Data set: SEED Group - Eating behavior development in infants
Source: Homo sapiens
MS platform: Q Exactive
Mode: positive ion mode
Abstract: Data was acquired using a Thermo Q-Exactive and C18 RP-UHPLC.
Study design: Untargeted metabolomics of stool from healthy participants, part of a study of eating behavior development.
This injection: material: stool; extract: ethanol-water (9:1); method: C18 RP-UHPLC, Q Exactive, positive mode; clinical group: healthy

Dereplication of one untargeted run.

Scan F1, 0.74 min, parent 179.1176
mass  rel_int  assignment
55.0548  2  C4H7+
56.9653  4
60.0448  3  C2H6NO+
69.0702  3  C5H9+
70.0654  10  C4H8N+
72.0447  2  C3H6NO+
72.0810  8  C4H10N+
84.0445  3  C4H6NO+ loss of C6H9N
84.0809  16  C5H10N+ loss of C5H5NO
84.9598  6
86.0965  19  C5H12N+ loss of C5H3NO
95.0492  2  C6H7O+ loss of C4H8N2
105.0698  1  C8H9+ loss of C2H6N2O
107.0491  8  C7H7O+ loss of C3H8N2
108.0445  7  C6H6NO+ loss of C4H9N
110.0713  4
112.0756  2  C6H10NO+ loss of C4H5N
116.0706  2
120.0807  6  C8H10N+ loss of C2H5NO
123.0440  5
129.1021  5  C6H13N2O+ loss of C4H2
130.0863  5
132.0809  2  C9H10N+ loss of CH5NO
134.0602  3  C8H8NO+ loss of C2H7N
134.0963  2  C9H12N+ loss of CH3NO
136.1120  2  C9H14N+ loss of HNCO
139.0519  2
147.1129  4
151.0867  2  C8H11N2O+ loss of C2H4
152.0707  5
162.0761  2
162.0913  6  C10H12NO+ loss of NH3
163.1233  3
164.0947  3  C9H12N2O+•
174.9849  14
179.1179  100  C10H15N2O+ precursor
Annotation?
Ion formula C10H15N2O+; adduct and structure open.

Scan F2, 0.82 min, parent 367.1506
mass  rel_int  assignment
60.0448  19  C2H6NO+
70.0654  37  C4H8N+
72.0811  20  C4H10N+
84.0447  20  C4H6NO+
84.0808  40  C5H10N+
85.0285  17  C4H5O2+
86.0601  37  C4H8NO+
86.0965  79  C5H12N+
102.0550  27  C4H8NO2+
110.0713  36
116.0706  24  C5H10NO2+
120.0808  94  C8H10N+
126.0547  18  C6H8NO2+
128.1070  27  C7H14NO+
130.0652  29  C9H8N+
130.0866  20  C6H12NO2+
132.1018  17  C6H14NO2+
136.0758  48  C8H10NO+
144.0806  34  C10H10N+
146.0600  47  C9H8NO+
156.0806  36  C11H10N+
166.0862  35  C9H12NO2+
173.0921  33  C7H13N2O3+
188.0708  95  C11H10NO2+
201.0866  20  C8H13N2O4+
201.1224  18  C9H17N2O3+
202.0860  23  C12H12NO2+
218.0666  17  C8H12NO6+
223.1076  22  C11H15N2O3+
229.0974  100  C13H13N2O2+
246.1524  27
258.1118  18  C15H16NO3+
276.1218  25  C15H18NO4+ loss of C2H5NO3
331.1276  19  C17H19N2O5+ loss of 2 H2O
332.1115  40  C17H18NO6+ loss of H2O + NH3
349.1403  35  C17H21N2O6+ loss of H2O
Best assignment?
C17H23N2O7+; most likely C17H22N2O7 as [M+H]+. No structure assigned.
Ranked candidates for C17H22N2O7 [M+H]+: 1-beta-D-Glucopyranosyl-L-tryptophan, NC(Cc1cn(C2OC(CO)C(O)C(O)C2O)c2ccccc12)C(=O)O 9% | Tryptophan 2-C-mannoside, NC(Cc1c(C2OC(CO)C(O)C(O)C2O)[nH]c2ccccc12)C(=O)O 6% | not listed 85%

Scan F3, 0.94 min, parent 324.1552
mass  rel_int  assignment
60.0448  6  C2H6NO+
70.0654  15  C4H8N+
72.0811  9  C4H10N+
74.0603  13  C3H8NO+
84.0445  5  C4H6NO+
84.0809  12  C5H10N+
86.0602  9  C4H8NO+
86.0965  16  C5H12N+
87.0553  7  C3H7N2O+
98.0601  6  C5H8NO+
102.0550  5  C4H8NO2+
107.0490  6  C7H7O+
110.0712  5  C5H8N3+
113.0709  7  C5H9N2O+
115.0865  5  C5H11N2O+
116.0706  14  C5H10NO2+
120.0808  100  C8H10N+
121.0842  6
130.0865  9  C6H12NO2+
131.0815  27  C5H11N2O2+
153.1386  8  C9H17N2+
158.0925  10  C6H12N3O2+
159.0766  18  C6H11N2O3+
164.0704  5  C9H10NO2+
165.0748  6  C6H13O5+
166.0864  28  C9H12NO2+
175.1190  9
177.1022  45  C10H13N2O+
182.0807  5  C9H12NO3+
183.0853  5
205.0969  5  C11H13N2O2+
207.1129  28  C11H15N2O2+
249.1230  6  C13H17N2O3+ loss of C2H5NO2
296.1960  17
305.1451  6
306.1449  14  C15H20N3O4+ loss of H2O
Identity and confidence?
C15H22N3O5+; most likely C15H21N3O5 as [M+H]+. No structure assigned.
Ranked candidates for C15H21N3O5 [M+H]+: Gly-Thr-Phe, CC(O)C(NC(=O)CN)C(=O)NC(Cc1ccccc1)C(=O)O 9% | Ser-Ala-Phe, CC(NC(=O)C(N)CO)C(=O)NC(Cc1ccccc1)C(=O)O 5% | not listed 86%

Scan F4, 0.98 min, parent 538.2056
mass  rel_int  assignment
56.0500  9  C3H6N+
61.0112  7  C2H5S+
70.0654  25  C4H8N+
84.0448  7  C4H6NO+
86.0964  15  C5H12N+
102.0550  8  C4H8NO2+
104.0527  11  C4H10NS+
116.0706  100  C5H10NO2+
134.0601  7  C8H8NO+
136.0759  9  C8H10NO+
164.0704  8  C9H10NO2+
167.0813  10  C8H11N2O2+
180.0658  15  C9H10NO3+
182.0637  9  C9H12NOS+
182.0813  17  C9H12NO3+
185.0917  8  C8H13N2O3+
188.0708  12  C11H10NO2+
192.0656  15  C10H10NO3+
205.0970  7  C11H13N2O2+
210.0767  7  C10H12NO4+
212.0741  10  C10H14NO2S+
220.0607  9  C11H10NO4+
221.0933  11
228.0878  7
246.0968  18  C10H16NO6+
263.1029  11  C13H15N2O4+
311.1036  42
313.1205  7  C14H21N2O4S+
339.1009  36
341.1171  13  C15H21N2O5S+
351.0974  12  C13H21NO8S+•
359.1280  20
368.1284  14
369.1115  14
387.1239  7
454.1635  21  C20H28N3O7S+ loss of CH8O4
Annotation?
C21H36N3O11S+; most likely C21H35N3O11S as [M+H]+. No structure assigned.
Ranked candidates for C21H35N3O11S [M+H]+: CSCCC(NC(=O)C(CCC(=O)O)NCC(=O)C(O)C(O)C(O)CO)C(=O)N1CCCC1C(=O)O (in silico) 21% | not listed 79%

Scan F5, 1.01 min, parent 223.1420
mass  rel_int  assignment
60.0448  1
70.0654  2
72.0810  2
84.0809  3
86.0965  3
117.0546  1
120.0808  96  C8H10N+
121.0842  4
129.1022  2
131.0491  2
136.0756  4
149.0598  2
166.0863  49
167.0900  3
176.9804  1
177.1023  17
178.1064  1
199.9962  1
205.0975  3
205.1336  3
223.1423  100  C10H20N2NaO2+ precursor
What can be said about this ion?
C10H20N2NaO2+; most likely C10H20N2O2 as [M+Na]+. No structure assigned. Likely class: Carboxylic acids and derivatives. This ion alone may not settle the call.

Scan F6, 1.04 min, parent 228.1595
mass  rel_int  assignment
70.0654  12  C4H8N+
82.0653  4
86.0965  57  C5H12N+
116.0706  100  C5H10NO2+
128.0706  44  C6H10NO2+
129.0743  1
182.1536  2
228.1590  6  C12H22NO3+ precursor
Which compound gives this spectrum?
C12H22NO3+; most likely C12H21NO3 as [M+H]+. No structure assigned. Likely class: Carboxylic acids and derivatives.

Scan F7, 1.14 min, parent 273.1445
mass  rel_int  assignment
57.0704  6  C4H9+
69.0702  8  C5H9+
70.0654  51  C4H8N+
72.0810  63  C4H10N+
74.0603  7  C3H8NO+
84.0445  11  C4H6NO+
84.0809  47  C5H10N+
84.9598  11
86.0965  68  C5H12N+
90.0550  12  C3H8NO2+
100.0756  23  C5H10NO+
102.0549  7  C4H8NO2+
115.0867  13  C5H11N2O+
116.0706  30  C5H10NO2+
127.0391  8  C6H7O3+
128.0705  7  C6H10NO2+
128.1071  7  C7H14NO+
129.1022  43  C6H13N2O+
130.0864  16  C6H12NO2+
132.1020  8  C6H14NO2+
141.1022  34  C7H13N2O+
143.1175  8  C7H15N2O+
156.1019  9  C8H14NO2+
170.0813  37  C8H12NO3+
173.1284  17  C8H17N2O2+
174.0216  11
174.1122  7  C8H16NO3+ loss of C4H5NO2
175.1203  13
192.0321  8
204.9332  8
215.1391  7  C10H19N2O3+ loss of C2H2O2
230.0689  7
232.9281  32
250.9384  15
256.1179  100  C12H18NO5+ loss of NH3
257.1217  7
Which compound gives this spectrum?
C12H21N2O5+; most likely C12H20N2O5 as [M+H]+. No structure assigned.

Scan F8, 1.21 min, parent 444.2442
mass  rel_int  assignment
60.0448  4  C2H6NO+
70.0654  100  C4H8N+
71.0689  2
72.0447  2
72.0810  11  C4H10N+
73.0287  9  C3H5O2+
74.0604  6  C3H8NO+
84.0444  3
84.0808  10  C5H10N+
86.0966  25  C5H12N+
89.0597  10  C4H9O2+
101.0711  2
105.0659  7  C3H9N2O2+
114.0913  6  C6H12NO+
116.0705  7  C5H10NO2+
128.0705  2
129.1021  10  C6H13N2O+
133.0858  5
143.1177  4  C7H15N2O+
171.1129  4
173.0921  10  C7H13N2O3+
173.1290  3
183.1130  2
183.1489  2
185.0923  4  C8H13N2O3+
187.1080  9  C8H15N2O3+
200.1390  4
203.1028  9  C8H15N2O4+
215.1397  12  C10H19N2O3+
216.0980  7  C8H14N3O4+
217.1185  19  C9H17N2O4+
223.1430  2
229.1547  64  C11H21N2O3+
230.1135  2
302.1712  5  C13H24N3O5+
365.1487  3
Identity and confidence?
C19H34N5O7+; most likely C19H33N5O7 as [M+H]+. No structure assigned.

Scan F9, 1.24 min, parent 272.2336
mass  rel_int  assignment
69.0703  7  C5H9+
70.0654  51  C4H8N+
72.0811  43  C4H10N+
81.0336  6  C5H5O+
84.0445  7  C4H6NO+
84.0809  29  C5H10N+
84.9598  26
86.0965  44  C5H12N+
100.0757  100  C5H10NO+
102.9701  5
110.0714  7  C5H8N3+
112.0869  3
114.0914  5  C6H12NO+
116.0706  17  C5H10NO2+
127.0392  5
128.0707  4  C6H10NO2+
129.1022  18  C6H13N2O+
130.0864  6  C6H12NO2+
142.1228  20  C8H16NO+
143.1178  11  C7H15N2O+
156.1384  13  C9H18NO+
161.0648  7
171.1495  4
173.1289  4  C8H17N2O2+ loss of C6H13N
174.9003  10
175.1191  9
192.9106  29
203.1030  5
210.9213  14
215.1397  5
220.9057  13
238.9165  7
248.9002  18
255.2057  5  C14H27N2O2+ loss of NH3
266.9111  9
272.2329  87  C14H30N3O2+ precursor
What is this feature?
Ion formula C14H30N3O2+; adduct and structure open.

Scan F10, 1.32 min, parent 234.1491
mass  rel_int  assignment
56.0500  4  C3H6N+
56.9652  6
69.0702  3  C5H9+
70.0654  9  C4H8N+
72.0810  8  C4H10N+
74.0603  22  C3H8NO+
84.0446  4  C4H6NO+
84.0809  37  C5H10N+
84.9598  17
85.0844  3
86.0965  27  C5H12N+
87.0997  3
102.0548  2  C4H8NO2+
102.9701  4
104.0707  5  C4H10NO2+
110.0713  4
120.0808  2  C8H10N+
120.9809  2
129.1022  2
132.1022  6  C6H14NO2+
136.0621  2
151.1231  5
156.0772  2
163.0280  2
187.1436  4
189.0435  7
205.1102  2
207.0542  6
210.9505  2
211.9255  2
215.0820  8
216.0540  2
216.0850  3
216.1226  2
217.0386  2
234.1491  100  C14H20NO2+ precursor
Best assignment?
Ion formula C14H20NO2+; adduct and structure open.
Ranked candidates for C14H19NO2 [M+H]+: Methylphenidate, COC(=O)C(c1ccccc1)C1CCCCN1 25% | not listed 75%

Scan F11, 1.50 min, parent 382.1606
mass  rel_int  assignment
60.0448  21  C2H6NO+
70.0655  12  C4H8N+
72.0810  12  C4H10N+
74.0602  20  C3H8NO+
84.0445  12  C4H6NO+
84.0808  15  C5H10N+
86.0965  27  C5H12N+
87.0553  10  C3H7N2O+
101.0711  7  C4H9N2O+
102.0550  15  C4H8NO2+
110.0714  16  C5H8N3+
116.0704  5  C5H10NO2+
120.0808  57  C8H10N+
126.0550  43  C6H8NO2+
129.0657  13  C5H9N2O2+
129.1021  5  C6H13N2O+
136.0757  22  C8H10NO+
144.0656  12  C6H10NO3+
144.0809  13  C10H10N+
145.0969  6  C6H13N2O2+
153.0661  6  C7H9N2O2+
154.0498  43  C7H8NO3+
156.0770  6  C6H10N3O2+
166.0864  51  C9H12NO2+
171.0765  53  C7H11N2O3+
171.1378  6  C10H19O2+
172.0604  6  C7H10NO4+
173.1289  6  C8H17N2O2+
189.0870  100  C7H13N2O4+
192.1021  5  C11H14NO2+
217.0821  69  C8H13N2O5+
223.0292  32
237.1232  28  C12H17N2O3+
265.1185  5  C13H17N2O4+
277.1179  7  C14H17N2O4+
281.1136  6  C13H17N2O5+
Which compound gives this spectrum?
C17H24N3O7+; most likely C17H23N3O7 as [M+H]+. No structure assigned.
Ranked candidates for C17H23N3O7 [M+H]+: Ser-Glu-Phe, NC(CO)C(=O)NC(CCC(=O)O)C(=O)NC(Cc1ccccc1)C(=O)O 48% | not listed 52%

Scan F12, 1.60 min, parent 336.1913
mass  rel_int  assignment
56.0500  2
60.0449  2
70.0654  19  C4H8N+
72.0811  50  C4H10N+
74.0604  5  C3H8NO+
84.0445  6  C4H6NO+
84.0808  17  C5H10N+
86.0965  25  C5H12N+
110.0714  2
116.0706  7  C5H10NO2+
120.0809  100  C8H10N+
121.0839  3
124.0759  2
129.1022  12  C6H13N2O+
130.0867  5  C6H12NO2+
136.0758  6  C8H10NO+
144.0807  5  C10H10N+
149.1071  2
164.0708  5  C9H10NO2+
180.1022  2
182.0817  5  C9H12NO3+
189.1236  5  C8H17N2O3+
192.1018  6  C11H14NO2+
207.0542  2
208.1345  2
219.1495  49  C13H19N2O+
220.1526  2
233.0703  6
237.1236  4
247.1442  11  C14H19N2O2+ loss of C3H7NO2
251.0805  4
290.8969  13
294.9169  6
303.1410  74
304.1444  23
308.9063  8
Best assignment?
C17H26N3O4+; most likely C17H25N3O4 as [M+H]+. No structure assigned.
Ranked candidates for C17H25N3O4 [M+H]+: Phe-Val-Ala, CC(NC(=O)C(NC(=O)C(N)Cc1ccccc1)C(C)C)C(=O)O 45% | Phe-Ala-Val, CC(NC(=O)C(N)Cc1ccccc1)C(=O)NC(C(=O)O)C(C)C 8% | not listed 47%

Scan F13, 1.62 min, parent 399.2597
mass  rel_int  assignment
55.0547  1
57.0703  3
70.0654  57  C4H8N+
71.0687  1
72.0810  12  C4H10N+
73.0287  8  C3H5O2+
84.0808  5  C5H10N+
86.0602  6  C4H8NO+
86.0965  21  C5H12N+
87.0441  1
89.0597  10
110.0713  10  C5H8N3+
116.0707  6  C5H10NO2+
120.0807  2
133.0860  4
136.0757  3
144.0809  16  C10H10N+
156.0772  3
161.1073  5  C10H13N2+
166.0867  4  C9H12NO2+
172.0719  1
173.0919  1
185.1648  12  C10H21N2O+
187.1077  100  C8H15N2O3+
188.1114  5
213.1594  2
221.1013  1
223.1080  6  C11H15N2O3+
229.1550  10  C11H21N2O3+
233.1277  1
249.0965  1
254.1174  4
256.1653  1
267.1088  2
279.1335  2
354.2085  3
Which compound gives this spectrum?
C19H35N4O5+; most likely C19H34N4O5 as [M+H]+. No structure assigned. Likely class: Polypeptides.
Ranked candidates for C19H34N4O5 [M+H]+: CC(C)CC(N)C(=O)NC(C(=O)N1CCCC1C(=O)NC(C)C(=O)O)C(C)C (in silico) 6% | CCC(C)C(N)C(=O)NC(C(=O)N1CCCC1C(=O)NC(C)C(=O)O)C(C)C (in silico) 4% | CCC(C)C(NC(=O)C(N)C(C)C)C(=O)N1CCCC1C(=O)NC(C)C(=O)O (in silico) 4% | not listed 86%

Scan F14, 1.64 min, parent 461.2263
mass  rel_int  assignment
70.0655  26  C4H8N+
72.0810  57  C4H10N+
73.0288  9  C3H5O2+
84.0444  17  C4H6NO+
84.0807  16  C5H10N+
86.0965  100  C5H12N+
89.0598  19  C4H9O2+
102.0549  30  C4H8NO2+
116.0709  9  C5H10NO2+
120.0659  9  C4H10NO3+
129.0661  4
129.1023  20  C6H13N2O+
132.1019  22  C6H14NO2+
133.0861  9
144.0812  7  C10H10N+
155.0820  10  C7H11N2O2+
157.0610  7  C6H9N2O3+
173.0921  32  C7H13N2O3+
188.0908  5
197.1289  19  C10H17N2O2+
199.1812  4
201.0869  33  C8H13N2O4+
201.1231  15  C9H17N2O3+
215.1395  17  C10H19N2O3+
219.1347  7  C9H19N2O4+
225.1234  4
229.1185  14  C10H17N2O4+
229.1544  3
233.1502  11  C10H21N2O4+
235.1441  8  C13H19N2O2+
242.1496  4
243.1341  56  C11H19N2O4+
261.1444  4
263.1392  7  C14H19N2O3+
283.1662  4  C14H23N2O4+
303.1409  11  C9H23N2O9+
Annotation?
C19H33N4O9+; most likely C19H32N4O9 as [M+H]+. No structure assigned. Likely class: Polypeptides.

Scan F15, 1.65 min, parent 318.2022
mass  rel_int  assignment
60.0448  8  C2H6NO+
69.0702  2
70.0655  5  C4H8N+
72.0811  15  C4H10N+
74.0602  2
84.0444  2
84.0809  9  C5H10N+
86.0965  41  C5H12N+
87.0440  2
87.0554  10  C3H7N2O+
87.0999  3
105.0655  2
114.0913  2
116.0704  4  C5H10NO2+
118.0862  3
120.0809  3
128.1069  9  C7H14NO+
129.1022  6  C6H13N2O+
130.0652  5  C9H8N+
130.0859  2
132.1019  3
134.0812  2
144.0811  2
157.1337  2
159.1129  10  C7H15N2O2+
171.1496  2
173.1286  100  C8H17N2O2+
174.1323  6
187.1081  2
188.0706  3
193.0969  5
194.1046  2
201.1233  17  C9H17N2O3+
204.9328  3
219.1344  2
261.1306  5
What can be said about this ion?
C14H28N3O5+; most likely C14H27N3O5 as [M+H]+. No structure assigned. Likely class: Carboxylic acids and derivatives.
Ranked candidates for C14H27N3O5 [M+H]+: Ser-Ile-Val, CCC(C)C(NC(=O)C(N)CO)C(=O)NC(C(=O)O)C(C)C 35% | Ser-Leu-Val, CC(C)CC(NC(=O)C(N)CO)C(=O)NC(C(=O)O)C(C)C 11% | not listed 54%

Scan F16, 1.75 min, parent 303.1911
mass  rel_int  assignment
60.0448  1
70.0654  3
72.0810  3
84.0809  3
86.0965  21  C5H12N+
87.0998  2
88.0393  5  C3H6NO2+
98.0965  7  C6H12N+
110.0713  6
130.0861  1
132.1019  2
144.1020  100  C7H14NO2+
145.1056  4
157.1337  14  C8H17N2O+
158.1371  2
185.1286  3
257.1858  2
303.1904  3  C14H27N2O5+ precursor
Annotation?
C14H27N2O5+; most likely C14H26N2O5 as [M+H]+. No structure assigned.

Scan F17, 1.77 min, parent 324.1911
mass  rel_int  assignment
60.0447  6  C2H6NO+
70.0654  26  C4H8N+
72.0811  36  C4H10N+
74.0603  7  C3H8NO+
84.0444  9  C4H6NO+
84.0809  35  C5H10N+
86.0600  9  C4H8NO+
86.0965  39  C5H12N+
87.0441  8  C4H7O2+
116.0706  6  C5H10NO2+
120.0809  26  C8H10N+
124.0759  14  C7H10NO+
128.0706  11  C6H10NO2+
129.1025  11  C6H13N2O+
130.0861  14  C6H12NO2+
132.0810  34  C9H10N+
133.0845  11
136.0755  7  C8H10NO+
144.0806  22  C10H10N+
145.0839  6
153.1386  20  C9H17N2+
159.0762  6  C6H11N2O3+
166.0856  6  C9H12NO2+
166.1222  11  C10H16NO+
174.0759  14  C7H12NO4+
178.0863  100  C10H12NO2+
179.0900  24
181.1336  11  C10H17N2O+
212.0887  14
225.1214  10
241.1557  5  C12H21N2O3+ loss of C4H5NO
296.1964  41  C15H26N3O3+ loss of CO
306.2137  5
307.1657  6  C16H23N2O4+ loss of NH3
319.1541  7
324.1905  45  C16H26N3O4+ precursor
Best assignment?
Ion formula probably C16H26N3O4+.

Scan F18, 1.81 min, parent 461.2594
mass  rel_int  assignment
55.0547  3
70.0655  24  C4H8N+
72.0811  65  C4H10N+
73.0288  6  C3H5O2+
74.0604  7  C3H8NO+
84.0445  6  C4H6NO+
84.0810  16  C5H10N+
86.0965  100  C5H12N+
87.0999  6
89.0597  14  C4H9O2+
102.0548  8  C4H8NO2+
116.0705  7  C5H10NO2+
120.0656  8  C4H10NO3+
129.1023  18  C6H13N2O+
130.0864  6  C6H12NO2+
132.1020  6  C6H14NO2+
133.0858  5
143.1180  3
157.0610  9  C6H9N2O3+
173.1284  7  C8H17N2O2+
183.1135  7  C9H15N2O2+
187.1076  3
188.0918  3
197.1281  8  C10H17N2O2+
199.1806  4
201.1233  18  C9H17N2O3+
215.1391  28  C10H19N2O3+
219.1343  13  C9H19N2O4+
225.1229  3
229.1185  16  C10H17N2O4+
229.1547  6  C11H21N2O3+
233.1493  6  C10H21N2O4+
235.1436  11  C13H19N2O2+
243.1334  30  C11H19N2O4+
263.1390  8
283.1652  7  C14H23N2O4+
Which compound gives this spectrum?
C20H37N4O8+; most likely C20H36N4O8 as [M+H]+. No structure assigned.
